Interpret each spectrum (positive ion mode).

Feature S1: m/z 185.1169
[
m/z 57.0700: 429 C4H9+
m/z 67.0542: 249 C5H7+
m/z 79.0540: 158 C6H7+
m/z 81.0697: 980 C6H9+
m/z 84.9595: 354
m/z 85.0282: 214 C4H5O2+
m/z 85.0646: 53 C5H9O+
m/z 93.0696: 205 C7H9+ (loss of C3H8O3)
m/z 95.0853: 86 C7H11+ (loss of C3H6O3)
m/z 97.0646: 53 C6H9O+ (loss of C4H8O2)
m/z 102.0547: 411
m/z 102.0911: 427
m/z 102.9700: 105
m/z 120.9804: 51
m/z 121.1008: 999
m/z 122.1041: 70
m/z 123.1165: 336 C9H15+ (loss of CH2O3)
m/z 125.0593: 168 C7H9O2+ (loss of C3H8O)
m/z 131.0852: 60 C10H11+ (loss of 3 H2O)
m/z 139.0752: 100 C8H11O2+ (loss of C2H6O)
m/z 139.1113: 103 C9H15O+ (loss of CH2O2)
m/z 143.9964: 112
m/z 149.0957: 226 C10H13O+ (loss of 2 H2O)
m/z 162.0068: 80
m/z 167.0698: 69
m/z 167.1062: 713 C10H15O2+ (loss of H2O)
m/z 168.1104: 50
m/z 185.1165: 977 precursor
]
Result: Likely formula C10H16O3 ([M+H]+, ion C10H17O3+). Confidence 0.91. tR 1.7 min.

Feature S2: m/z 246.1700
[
m/z 62.9818: 70
m/z 69.0699: 79 C5H9+
m/z 81.0697: 22
m/z 86.0962: 999 C5H12N+
m/z 87.0994: 80
m/z 95.0851: 50 C7H11+
m/z 105.0696: 42 C8H9+
m/z 107.0852: 32
m/z 109.1011: 22
m/z 118.0648: 57 C8H8N+
m/z 121.1007: 38
m/z 128.9504: 43
m/z 132.1020: 31
m/z 133.1010: 35
m/z 145.0756: 123
m/z 145.1007: 37
m/z 151.0726: 59
m/z 159.1160: 45
m/z 165.0894: 45
m/z 176.9715: 138
m/z 187.0861: 100
m/z 187.1481: 67
m/z 194.9818: 61
m/z 204.9274: 90
m/z 204.9660: 53
m/z 205.0971: 45
m/z 228.1017: 54
m/z 229.0800: 96
]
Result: Composition C12H24NO4+; not identified further. Class: Carboxylic acids and derivatives. Confidence 0.95. tR 1.8 min.

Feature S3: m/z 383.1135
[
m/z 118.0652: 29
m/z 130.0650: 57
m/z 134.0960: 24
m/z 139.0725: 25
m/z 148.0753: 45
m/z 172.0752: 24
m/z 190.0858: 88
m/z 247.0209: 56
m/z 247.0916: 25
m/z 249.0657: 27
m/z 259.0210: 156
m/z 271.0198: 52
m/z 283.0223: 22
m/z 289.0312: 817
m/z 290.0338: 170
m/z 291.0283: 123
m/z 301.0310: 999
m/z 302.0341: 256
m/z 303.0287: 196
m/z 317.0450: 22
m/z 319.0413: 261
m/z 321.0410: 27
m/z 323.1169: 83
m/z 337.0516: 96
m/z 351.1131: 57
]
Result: No confident match or formula. tR 1.8 min.

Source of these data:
Sample origin: Alternaria
Mass spectrometer: Q Exactive
Study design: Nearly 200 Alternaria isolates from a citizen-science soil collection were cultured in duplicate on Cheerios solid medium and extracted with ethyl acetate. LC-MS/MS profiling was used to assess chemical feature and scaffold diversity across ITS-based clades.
Time: 3 weeks
Extract: ethyl acetate
Material: fungal culture extract
Method: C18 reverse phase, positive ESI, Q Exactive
Study: Chemical and Genetic Fungal Diversity
